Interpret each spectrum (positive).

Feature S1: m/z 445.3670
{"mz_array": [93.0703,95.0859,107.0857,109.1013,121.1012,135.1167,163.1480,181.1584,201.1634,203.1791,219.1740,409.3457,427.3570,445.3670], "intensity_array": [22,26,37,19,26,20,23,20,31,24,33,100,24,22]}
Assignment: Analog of Allobetulin (CC1(C)CCC23CCC4(C)C(CCC5C6(C)CCC(O)C(C)(C)C6CCC54C)C2C1OC3); mass difference +1.9793, +O -CH2. (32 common, 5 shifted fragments) So [M+H]+ of C29H48O3. Treat the relationship as a lead only. Collision energy 27.5.
Assigned peaks: 93.0703: C7H9+; 95.0859: C7H11+; 107.0857: C8H11+; 109.1013: C8H13+; 121.1012: C9H13+; 135.1167: C10H15+; 163.1480: C12H19+; 201.1634: C15H21+; 203.1791: C15H23+; 219.1740: C15H23O+; 409.3457: C29H45O+; 427.3570: C29H47O2+; 445.3670: precursor

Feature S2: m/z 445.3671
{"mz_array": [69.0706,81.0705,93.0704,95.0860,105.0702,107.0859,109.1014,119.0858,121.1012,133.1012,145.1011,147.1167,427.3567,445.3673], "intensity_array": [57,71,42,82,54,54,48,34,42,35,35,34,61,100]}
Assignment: The ion is C29H49O3+. Confidence 1.00. Collision energy 27.5.
Assigned peaks: 69.0706: C5H9+; 81.0705: C6H9+; 93.0704: C7H9+; 95.0860: C7H11+; 105.0702: C8H9+; 107.0859: C8H11+; 109.1014: C8H13+; 119.0858: C9H11+; 121.1012: C9H13+; 133.1012: C10H13+; 145.1011: C11H13+; 147.1167: C11H15+; 427.3567: C29H47O2+; 445.3673: precursor

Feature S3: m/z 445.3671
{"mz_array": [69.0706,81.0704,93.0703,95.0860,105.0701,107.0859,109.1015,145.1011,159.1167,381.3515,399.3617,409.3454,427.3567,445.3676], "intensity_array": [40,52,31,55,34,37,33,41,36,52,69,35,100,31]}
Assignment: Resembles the [M+H-H2O]+ spectrum of cholestan-6-oxo-3,5-diol (LMST01010126) (CC(C)CCCC(C)C1CCC2C3CC(=O)C4(O)CC(O)CCC4(C)C3CCC12C, m/z 401.3414); the precursor differs by +C2H4O. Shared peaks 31, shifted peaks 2. Ion formula C29H49O3+. The formula is firmer than the structure. Collision energy 27.5.
Assigned peaks: 69.0706: C5H9+; 81.0704: C6H9+; 93.0703: C7H9+; 95.0860: C7H11+; 105.0701: C8H9+; 107.0859: C8H11+; 109.1015: C8H13+; 145.1011: C11H13+; 159.1167: C12H15+; 409.3454: C29H45O+; 427.3567: C29H47O2+; 445.3676: precursor

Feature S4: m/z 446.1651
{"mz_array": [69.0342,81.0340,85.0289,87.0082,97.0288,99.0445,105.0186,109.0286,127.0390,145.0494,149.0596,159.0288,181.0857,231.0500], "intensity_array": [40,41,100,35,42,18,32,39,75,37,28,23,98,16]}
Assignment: Level 3: related to the [M+NH4]+ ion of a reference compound, Cc1cc(OC2OC(COC(=O)CC(=O)O)C(O)C(O)C2O)c(C(C)C)cc1O, with +O -H2 (+13.9793 Da). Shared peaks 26, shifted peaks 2. That gives C19H24O11 ([M+NH4]+). The scaffold is a hypothesis. Collision energy 27.5.
Assigned peaks: 69.0342: C4H5O+; 81.0340: C5H5O+; 85.0289: C4H5O2+; 87.0082: C3H3O3+; 97.0288: C5H5O2+; 99.0445: C5H7O2+; 105.0186: C3H5O4+; 109.0286: C6H5O2+; 127.0390: C6H7O3+; 145.0494: C6H9O4+; 149.0596: C9H9O2+; 159.0288: C6H7O5+; 231.0500: C9H11O7+

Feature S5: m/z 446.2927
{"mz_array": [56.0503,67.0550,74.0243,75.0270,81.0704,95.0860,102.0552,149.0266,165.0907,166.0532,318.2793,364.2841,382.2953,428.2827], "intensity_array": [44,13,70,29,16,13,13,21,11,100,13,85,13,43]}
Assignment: C23H44NO5S+ fits the precursor and fragments; [M+H]+ of C23H43NO5S. Structure not assigned. Collision energy 27.5.
Assigned peaks: 56.0503: C3H6N+; 67.0550: C5H7+; 74.0243: C2H4NO2+; 81.0704: C6H9+; 95.0860: C7H11+; 102.0552: C4H8NO2+; 149.0266: C5H9O3S+; 165.0907: C10H13O2+; 166.0532: C5H12NO3S+; 318.2793: C21H36NO+; 364.2841: C22H38NO3+; 382.2953: C22H40NO4+; 428.2827: C23H42NO4S+

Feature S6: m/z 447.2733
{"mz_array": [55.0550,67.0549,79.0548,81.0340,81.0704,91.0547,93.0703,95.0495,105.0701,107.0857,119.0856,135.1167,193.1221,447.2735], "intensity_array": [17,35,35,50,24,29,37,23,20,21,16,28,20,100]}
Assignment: The ion is C26H39O6+. Confidence 0.99. Collision energy 27.5.
Assigned peaks: 55.0550: C4H7+; 67.0549: C5H7+; 79.0548: C6H7+; 81.0340: C5H5O+; 81.0704: C6H9+; 91.0547: C7H7+; 93.0703: C7H9+; 95.0495: C6H7O+; 105.0701: C8H9+; 107.0857: C8H11+; 119.0856: C9H11+; 135.1167: C10H15+; 193.1221: C12H17O2+; 447.2735: precursor

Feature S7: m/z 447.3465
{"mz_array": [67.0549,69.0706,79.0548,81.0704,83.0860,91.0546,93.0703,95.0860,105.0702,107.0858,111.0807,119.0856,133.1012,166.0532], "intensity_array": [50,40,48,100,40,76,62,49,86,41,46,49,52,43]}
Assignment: The ion is C28H47O4+. Confidence 0.97. Collision energy 27.5.
Assigned peaks: 67.0549: C5H7+; 69.0706: C5H9+; 79.0548: C6H7+; 81.0704: C6H9+; 83.0860: C6H11+; 91.0546: C7H7+; 93.0703: C7H9+; 95.0860: C7H11+; 105.0702: C8H9+; 107.0858: C8H11+; 111.0807: C7H11O+; 119.0856: C9H11+; 133.1012: C10H13+

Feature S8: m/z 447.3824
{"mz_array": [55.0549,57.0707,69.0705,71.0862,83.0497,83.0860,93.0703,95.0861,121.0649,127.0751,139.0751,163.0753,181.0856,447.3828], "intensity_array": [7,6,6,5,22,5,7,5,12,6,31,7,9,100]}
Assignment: The ion is C29H51O3+. Confidence 0.97. Collision energy 27.5.
Assigned peaks: 55.0549: C4H7+; 57.0707: C4H9+; 69.0705: C5H9+; 71.0862: C5H11+; 83.0497: C5H7O+; 83.0860: C6H11+; 93.0703: C7H9+; 95.0861: C7H11+; 121.0649: C8H9O+; 127.0751: C7H11O2+; 139.0751: C8H11O2+; 163.0753: C10H11O2+; 181.0856: C10H13O3+; 447.3828: precursor

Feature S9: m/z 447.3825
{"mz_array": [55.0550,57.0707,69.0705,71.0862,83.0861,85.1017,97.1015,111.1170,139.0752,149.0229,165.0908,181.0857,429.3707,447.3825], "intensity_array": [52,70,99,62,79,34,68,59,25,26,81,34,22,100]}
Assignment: Ion C29H51O3+, likely [M+H]+ of C29H50O3; structure open. Class: Prenol lipids. Confidence 0.72. Collision energy 27.5.
Assigned peaks: 55.0550: C4H7+; 57.0707: C4H9+; 69.0705: C5H9+; 71.0862: C5H11+; 83.0861: C6H11+; 85.1017: C6H13+; 97.1015: C7H13+; 111.1170: C8H15+; 139.0752: C8H11O2+; 165.0908: C10H13O2+; 181.0857: C10H13O3+; 447.3825: precursor
Possible structures for C29H50O3 [M+H]+ (probability): Tocopherylquinone, CC1=C(C)C(=O)C(CCC(C)(O)CCCC(C)CCCC(C)CCCC(C)C)=C(C)C1=O (30%); Cc1c(O)c(C)c2c(c1CO)OC(C)(CCCC(C)CCCC(C)CCCC(C)C)CC2 (16%); CC1=C(C)C2(O)OC(C)(CCCC(C)CCCC(C)CCCC(C)C)CCC2=C(C)C1=O (10%); CC1=C(C)C2=C(CCC(C)(CCCC(C)CCCC(C)CCCC(C)C)O2)C(C)(O)C1=O (7%); Cc1c(C)c2c(c(C)c1OO)CCC(C)(CCCC(C)CCCC(C)CCCC(C)C)O2 (6%); something else (31%)

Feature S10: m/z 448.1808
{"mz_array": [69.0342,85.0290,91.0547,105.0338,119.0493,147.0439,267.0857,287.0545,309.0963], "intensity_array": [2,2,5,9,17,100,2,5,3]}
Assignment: Ion C19H30NO11+, likely [M+NH4]+ of C19H26O11; structure open. Confidence 0.98. Collision energy 27.5.
Assigned peaks: 91.0547: C7H7+; 105.0338: C7H5O+; 119.0493: C8H7O+; 147.0439: C9H7O2+
Possible structures for C19H26O11 [M+NH4]+ (probability): O=C(C=Cc1ccc(O)cc1)OCC1OC(OCC(O)C(O)CO)C(O)C(O)C1O (in silico) (11%); something else (89%)

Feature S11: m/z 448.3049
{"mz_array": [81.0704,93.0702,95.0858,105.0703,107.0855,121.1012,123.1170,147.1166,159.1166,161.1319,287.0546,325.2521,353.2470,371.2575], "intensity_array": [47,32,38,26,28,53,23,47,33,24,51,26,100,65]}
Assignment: Ion C26H42NO5+, likely [M+NH4]+ of C26H38O5; structure open. Confidence 0.91. Collision energy 27.5.
Assigned peaks: 81.0704: C6H9+; 93.0702: C7H9+; 95.0858: C7H11+; 105.0703: C8H9+; 107.0855: C8H11+; 121.1012: C9H13+; 123.1170: C9H15+; 147.1166: C11H15+; 159.1166: C12H15+; 161.1319: C12H17+; 325.2521: C23H33O+; 353.2470: C24H33O2+; 371.2575: C24H35O3+

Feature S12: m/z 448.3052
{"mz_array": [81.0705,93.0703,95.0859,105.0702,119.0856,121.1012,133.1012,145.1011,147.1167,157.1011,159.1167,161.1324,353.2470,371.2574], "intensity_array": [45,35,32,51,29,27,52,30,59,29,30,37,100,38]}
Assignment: The ion is C26H42NO5+. Class: Steroids and steroid derivatives. Confidence 1.00. Collision energy 27.5.
Assigned peaks: 81.0705: C6H9+; 93.0703: C7H9+; 95.0859: C7H11+; 105.0702: C8H9+; 119.0856: C9H11+; 121.1012: C9H13+; 133.1012: C10H13+; 145.1011: C11H13+; 147.1167: C11H15+; 157.1011: C12H13+; 159.1167: C12H15+; 161.1324: C12H17+; 353.2470: C24H33O2+; 371.2574: C24H35O3+

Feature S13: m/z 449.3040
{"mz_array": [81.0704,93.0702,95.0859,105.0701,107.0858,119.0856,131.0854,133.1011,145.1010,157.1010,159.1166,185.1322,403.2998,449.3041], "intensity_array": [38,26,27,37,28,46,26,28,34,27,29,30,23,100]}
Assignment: The ion is C30H41O3+. Confidence 1.00. Collision energy 27.5.
Assigned peaks: 81.0704: C6H9+; 93.0702: C7H9+; 95.0859: C7H11+; 105.0701: C8H9+; 107.0858: C8H11+; 119.0856: C9H11+; 131.0854: C10H11+; 133.1011: C10H13+; 145.1010: C11H13+; 157.1010: C12H13+; 159.1166: C12H15+; 185.1322: C14H17+; 403.2998: C29H39O+; 449.3041: precursor

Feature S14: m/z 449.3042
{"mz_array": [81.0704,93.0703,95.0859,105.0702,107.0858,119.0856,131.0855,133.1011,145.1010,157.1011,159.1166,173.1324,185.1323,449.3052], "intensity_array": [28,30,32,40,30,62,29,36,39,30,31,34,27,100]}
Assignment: Level 3: related to the [M+H-2H2O]+ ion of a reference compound, CC(C)=CC1CC(C2CCC3(C)C4=CCC5C(C)(C)C(O)CCC5(C)C4CC(C=O)=C23)C(O)O1, with +O (+15.9949 Da). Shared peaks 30, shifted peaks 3. Ion formula C30H41O3+. The link is tentative. Collision energy 27.5.
Assigned peaks: 81.0704: C6H9+; 93.0703: C7H9+; 95.0859: C7H11+; 105.0702: C8H9+; 107.0858: C8H11+; 119.0856: C9H11+; 131.0855: C10H11+; 133.1011: C10H13+; 145.1010: C11H13+; 157.1011: C12H13+; 159.1166: C12H15+; 173.1324: C13H17+; 185.1323: C14H17+; 449.3052: precursor

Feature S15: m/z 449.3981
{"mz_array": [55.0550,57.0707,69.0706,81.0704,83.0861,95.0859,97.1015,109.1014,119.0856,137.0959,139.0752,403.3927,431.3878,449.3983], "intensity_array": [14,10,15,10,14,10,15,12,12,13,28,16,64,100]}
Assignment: The ion is C29H53O3+. Confidence 0.91. Collision energy 27.5.
Assigned peaks: 55.0550: C4H7+; 57.0707: C4H9+; 69.0706: C5H9+; 81.0704: C6H9+; 83.0861: C6H11+; 95.0859: C7H11+; 97.1015: C7H13+; 109.1014: C8H13+; 119.0856: C9H11+; 137.0959: C9H13O+; 139.0752: C8H11O2+; 403.3927: C28H51O+; 431.3878: C29H51O2+; 449.3983: precursor

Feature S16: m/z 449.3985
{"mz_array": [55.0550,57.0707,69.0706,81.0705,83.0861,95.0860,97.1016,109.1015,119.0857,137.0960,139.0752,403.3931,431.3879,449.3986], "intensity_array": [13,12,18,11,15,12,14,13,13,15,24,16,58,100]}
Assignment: The ion is C29H53O3+. Confidence 0.91. Collision energy 27.5.
Assigned peaks: 55.0550: C4H7+; 57.0707: C4H9+; 69.0706: C5H9+; 81.0705: C6H9+; 83.0861: C6H11+; 95.0860: C7H11+; 97.1016: C7H13+; 109.1015: C8H13+; 119.0857: C9H11+; 137.0960: C9H13O+; 139.0752: C8H11O2+; 403.3931: C28H51O+; 431.3879: C29H51O2+; 449.3986: precursor

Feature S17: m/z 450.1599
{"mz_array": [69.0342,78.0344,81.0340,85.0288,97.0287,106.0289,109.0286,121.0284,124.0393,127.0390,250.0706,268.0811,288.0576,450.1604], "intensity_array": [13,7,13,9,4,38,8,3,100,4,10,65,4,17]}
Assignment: The ion is C18H28NO12+. Class: Fatty Acyls. Confidence 1.00. Collision energy 27.5.
Assigned peaks: 69.0342: C4H5O+; 78.0344: C5H4N+; 81.0340: C5H5O+; 85.0288: C4H5O2+; 97.0287: C5H5O2+; 106.0289: C6H4NO+; 109.0286: C6H5O2+; 124.0393: C6H6NO2+; 127.0390: C6H7O3+; 268.0811: C12H14NO6+; 450.1604: precursor

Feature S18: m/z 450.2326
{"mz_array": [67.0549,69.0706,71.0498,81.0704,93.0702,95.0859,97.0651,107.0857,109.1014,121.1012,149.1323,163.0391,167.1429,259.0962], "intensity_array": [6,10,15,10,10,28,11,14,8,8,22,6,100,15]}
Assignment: Ion C20H36NO10+, likely [M+NH4]+ of C20H32O10; structure open. Confidence 0.95. Collision energy 27.5.
Assigned peaks: 67.0549: C5H7+; 69.0706: C5H9+; 71.0498: C4H7O+; 81.0704: C6H9+; 93.0702: C7H9+; 95.0859: C7H11+; 97.0651: C6H9O+; 107.0857: C8H11+; 109.1014: C8H13+; 121.1012: C9H13+; 149.1323: C11H17+; 163.0391: C9H7O3+; 167.1429: C11H19O+

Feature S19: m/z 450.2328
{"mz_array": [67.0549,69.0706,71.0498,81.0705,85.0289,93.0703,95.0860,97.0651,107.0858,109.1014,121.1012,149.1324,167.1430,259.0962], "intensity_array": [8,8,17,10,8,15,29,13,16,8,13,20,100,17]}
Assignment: Ion C20H36NO10+, likely [M+NH4]+ of C20H32O10; structure open. Confidence 0.95. Collision energy 27.5.
Assigned peaks: 67.0549: C5H7+; 69.0706: C5H9+; 71.0498: C4H7O+; 81.0705: C6H9+; 85.0289: C4H5O2+; 93.0703: C7H9+; 95.0860: C7H11+; 97.0651: C6H9O+; 107.0858: C8H11+; 109.1014: C8H13+; 121.1012: C9H13+; 149.1324: C11H17+; 167.1430: C11H19O+

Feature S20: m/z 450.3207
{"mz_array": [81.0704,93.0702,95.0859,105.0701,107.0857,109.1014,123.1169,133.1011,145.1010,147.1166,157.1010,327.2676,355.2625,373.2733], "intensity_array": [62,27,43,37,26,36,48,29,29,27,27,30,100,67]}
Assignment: Ion C26H44NO5+, likely [M+NH4]+ of C26H40O5; structure open. Confidence 0.97. Collision energy 27.5.
Assigned peaks: 81.0704: C6H9+; 93.0702: C7H9+; 95.0859: C7H11+; 105.0701: C8H9+; 107.0857: C8H11+; 109.1014: C8H13+; 123.1169: C9H15+; 133.1011: C10H13+; 145.1010: C11H13+; 147.1166: C11H15+; 157.1010: C12H13+; 327.2676: C23H35O+; 355.2625: C24H35O2+; 373.2733: C24H37O3+

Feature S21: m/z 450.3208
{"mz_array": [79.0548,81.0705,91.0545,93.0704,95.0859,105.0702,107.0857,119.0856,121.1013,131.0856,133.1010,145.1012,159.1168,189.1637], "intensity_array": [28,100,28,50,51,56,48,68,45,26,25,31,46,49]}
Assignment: Ion C26H44NO5+, likely [M+NH4]+ of C26H40O5; structure open. Confidence 0.95. Collision energy 27.5.
Assigned peaks: 79.0548: C6H7+; 81.0705: C6H9+; 91.0545: C7H7+; 93.0704: C7H9+; 95.0859: C7H11+; 105.0702: C8H9+; 107.0857: C8H11+; 119.0856: C9H11+; 121.1013: C9H13+; 131.0856: C10H11+; 133.1010: C10H13+; 145.1012: C11H13+; 159.1168: C12H15+; 189.1637: C14H21+

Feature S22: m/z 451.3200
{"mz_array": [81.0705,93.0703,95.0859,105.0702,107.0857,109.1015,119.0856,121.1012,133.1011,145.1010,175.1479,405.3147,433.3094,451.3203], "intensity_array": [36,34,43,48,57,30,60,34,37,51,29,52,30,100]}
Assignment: Level 3: related to the [M+H-H2O]+ ion of enoxolone, CC1(C(=O)O)CCC2(C)CCC3(C)C(=CC(=O)C4C5(C)CCC(O)C(C)(C)C5CCC43C)C2C1, with -H2 (-2.0157 Da). 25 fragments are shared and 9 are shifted. That gives C30H43O3+. Treat the relationship as a lead only. Collision energy 27.5.
Assigned peaks: 81.0705: C6H9+; 93.0703: C7H9+; 95.0859: C7H11+; 105.0702: C8H9+; 107.0857: C8H11+; 109.1015: C8H13+; 119.0856: C9H11+; 121.1012: C9H13+; 133.1011: C10H13+; 145.1010: C11H13+; 175.1479: C13H19+; 405.3147: C29H41O+; 433.3094: C30H41O2+; 451.3203: precursor

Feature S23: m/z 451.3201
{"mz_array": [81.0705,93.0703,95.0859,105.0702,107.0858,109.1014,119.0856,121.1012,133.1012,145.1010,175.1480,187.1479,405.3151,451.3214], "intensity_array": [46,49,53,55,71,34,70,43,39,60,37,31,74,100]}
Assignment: The ion is C30H43O3+. Confidence 1.00. Collision energy 27.5.
Assigned peaks: 81.0705: C6H9+; 93.0703: C7H9+; 95.0859: C7H11+; 105.0702: C8H9+; 107.0858: C8H11+; 109.1014: C8H13+; 119.0856: C9H11+; 121.1012: C9H13+; 133.1012: C10H13+; 145.1010: C11H13+; 175.1480: C13H19+; 187.1479: C14H19+; 405.3151: C29H41O+; 451.3214: precursor

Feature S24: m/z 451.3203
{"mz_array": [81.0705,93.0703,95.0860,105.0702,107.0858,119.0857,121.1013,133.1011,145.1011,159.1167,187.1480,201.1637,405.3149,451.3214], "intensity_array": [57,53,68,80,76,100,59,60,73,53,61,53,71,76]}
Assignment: The ion is C30H43O3+. Confidence 1.00. Collision energy 27.5.
Assigned peaks: 81.0705: C6H9+; 93.0703: C7H9+; 95.0860: C7H11+; 105.0702: C8H9+; 107.0858: C8H11+; 119.0857: C9H11+; 121.1013: C9H13+; 133.1011: C10H13+; 145.1011: C11H13+; 159.1167: C12H15+; 187.1480: C14H19+; 201.1637: C15H21+; 405.3149: C29H41O+; 451.3214: precursor

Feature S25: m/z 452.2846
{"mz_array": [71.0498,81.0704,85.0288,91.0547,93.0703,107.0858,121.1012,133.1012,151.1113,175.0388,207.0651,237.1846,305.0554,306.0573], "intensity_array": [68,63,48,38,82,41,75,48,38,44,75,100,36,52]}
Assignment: Ion C21H42NO9+, likely [M+NH4]+ of C21H38O9; structure open. Confidence 1.00. Collision energy 27.5.
Assigned peaks: 71.0498: C4H7O+; 81.0704: C6H9+; 85.0288: C4H5O2+; 91.0547: C7H7+; 93.0703: C7H9+; 107.0858: C8H11+; 121.1012: C9H13+; 133.1012: C10H13+; 151.1113: C10H15O+; 175.0388: C10H7O3+; 207.0651: C11H11O4+; 237.1846: C15H25O2+

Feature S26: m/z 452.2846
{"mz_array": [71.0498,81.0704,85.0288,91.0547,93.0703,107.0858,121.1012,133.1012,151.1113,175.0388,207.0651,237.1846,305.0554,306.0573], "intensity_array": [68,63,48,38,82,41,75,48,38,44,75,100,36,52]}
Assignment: Ion C21H42NO9+, likely [M+NH4]+ of C21H38O9; structure open. Confidence 1.00. Collision energy 27.5.
Assigned peaks: 71.0498: C4H7O+; 81.0704: C6H9+; 85.0288: C4H5O2+; 91.0547: C7H7+; 93.0703: C7H9+; 107.0858: C8H11+; 121.1012: C9H13+; 133.1012: C10H13+; 151.1113: C10H15O+; 175.0388: C10H7O3+; 207.0651: C11H11O4+; 237.1846: C15H25O2+

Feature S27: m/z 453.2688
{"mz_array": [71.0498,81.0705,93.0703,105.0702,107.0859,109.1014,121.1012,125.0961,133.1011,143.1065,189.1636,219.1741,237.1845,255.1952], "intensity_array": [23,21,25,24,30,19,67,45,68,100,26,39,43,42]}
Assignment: Ion C21H41O10+, likely [M+H]+ of C21H40O10; structure open. Confidence 0.95. Collision energy 27.5.
Assigned peaks: 71.0498: C4H7O+; 81.0705: C6H9+; 93.0703: C7H9+; 105.0702: C8H9+; 107.0859: C8H11+; 109.1014: C8H13+; 121.1012: C9H13+; 125.0961: C8H13O+; 133.1011: C10H13+; 143.1065: C8H15O2+; 189.1636: C14H21+; 219.1741: C15H23O+; 237.1845: C15H25O2+; 255.1952: C15H27O3+

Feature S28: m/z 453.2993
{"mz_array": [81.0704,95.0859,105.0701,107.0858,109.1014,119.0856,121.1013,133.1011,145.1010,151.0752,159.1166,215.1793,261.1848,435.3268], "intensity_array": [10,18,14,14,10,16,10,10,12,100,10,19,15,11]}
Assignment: Best ion formula, uncertain: C29H41O4+. Confidence 0.78. Collision energy 27.5.
Assigned peaks: 81.0704: C6H9+; 95.0859: C7H11+; 105.0701: C8H9+; 107.0858: C8H11+; 109.1014: C8H13+; 119.0856: C9H11+; 121.1013: C9H13+; 133.1011: C10H13+; 145.1010: C11H13+; 151.0752: C9H11O2+; 159.1166: C12H15+; 215.1793: C16H23+; 261.1848: C17H25O2+

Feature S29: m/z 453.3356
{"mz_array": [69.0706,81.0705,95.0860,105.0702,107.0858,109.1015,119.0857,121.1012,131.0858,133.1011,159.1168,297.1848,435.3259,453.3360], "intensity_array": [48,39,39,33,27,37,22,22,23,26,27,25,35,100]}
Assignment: The ion is C30H45O3+. Class: Prenol lipids. Confidence 1.00. Collision energy 27.5.
Assigned peaks: 69.0706: C5H9+; 81.0705: C6H9+; 95.0860: C7H11+; 105.0702: C8H9+; 107.0858: C8H11+; 109.1015: C8H13+; 119.0857: C9H11+; 121.1012: C9H13+; 131.0858: C10H11+; 133.1011: C10H13+; 159.1168: C12H15+; 297.1848: C20H25O2+; 435.3259: C30H43O2+; 453.3360: precursor

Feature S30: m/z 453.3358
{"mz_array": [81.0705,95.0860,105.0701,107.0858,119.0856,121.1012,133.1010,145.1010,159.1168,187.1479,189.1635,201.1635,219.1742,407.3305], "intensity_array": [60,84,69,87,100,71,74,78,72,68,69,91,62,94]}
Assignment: The ion is C30H45O3+. Class: Prenol lipids. Confidence 1.00. Collision energy 27.5.
Assigned peaks: 81.0705: C6H9+; 95.0860: C7H11+; 105.0701: C8H9+; 107.0858: C8H11+; 119.0856: C9H11+; 121.1012: C9H13+; 133.1010: C10H13+; 145.1010: C11H13+; 159.1168: C12H15+; 187.1479: C14H19+; 189.1635: C14H21+; 201.1635: C15H21+; 219.1742: C15H23O+; 407.3305: C29H43O+

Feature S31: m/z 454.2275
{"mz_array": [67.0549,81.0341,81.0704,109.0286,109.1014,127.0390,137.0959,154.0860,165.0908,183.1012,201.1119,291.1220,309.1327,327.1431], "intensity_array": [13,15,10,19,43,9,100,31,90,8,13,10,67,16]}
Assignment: The ion is C19H36NO11+. Confidence 0.97. Collision energy 27.5.
Assigned peaks: 67.0549: C5H7+; 81.0341: C5H5O+; 81.0704: C6H9+; 109.0286: C6H5O2+; 109.1014: C8H13+; 127.0390: C6H7O3+; 137.0959: C9H13O+; 154.0860: C8H12NO2+; 165.0908: C10H13O2+; 183.1012: C10H15O3+; 201.1119: C10H17O4+; 291.1220: C16H19O5+; 309.1327: C16H21O6+; 327.1431: C16H23O7+

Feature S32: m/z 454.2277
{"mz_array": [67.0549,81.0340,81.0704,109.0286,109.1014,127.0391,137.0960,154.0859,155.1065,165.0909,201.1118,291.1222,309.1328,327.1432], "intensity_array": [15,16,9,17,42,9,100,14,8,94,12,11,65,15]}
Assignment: Ion C19H36NO11+, likely [M+NH4]+ of C19H32O11; structure open. Confidence 0.97. Collision energy 27.5.
Assigned peaks: 67.0549: C5H7+; 81.0340: C5H5O+; 81.0704: C6H9+; 109.0286: C6H5O2+; 109.1014: C8H13+; 127.0391: C6H7O3+; 137.0960: C9H13O+; 154.0859: C8H12NO2+; 155.1065: C9H15O2+; 165.0909: C10H13O2+; 201.1118: C10H17O4+; 291.1222: C16H19O5+; 309.1328: C16H21O6+; 327.1432: C16H23O7+

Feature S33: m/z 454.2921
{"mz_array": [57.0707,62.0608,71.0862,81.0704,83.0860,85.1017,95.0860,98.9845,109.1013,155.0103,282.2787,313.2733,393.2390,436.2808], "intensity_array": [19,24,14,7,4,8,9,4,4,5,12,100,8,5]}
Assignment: lysophosphatidylethanolamine; LPE 16:0; C21H44NO7P; [M+H]+. Collision energy 27.5.
Assigned peaks: 57.0707: C4H9+; 62.0608: C2H8NO+; 71.0862: C5H11+; 81.0704: C6H9+; 83.0860: C6H11+; 85.1017: C6H13+; 95.0860: C7H11+; 98.9845: H4O4P+; 109.1013: C8H13+; 155.0103: C3H8O5P+; 282.2787: C18H36NO+; 313.2733: C19H37O3+; 393.2390: C19H38O6P+
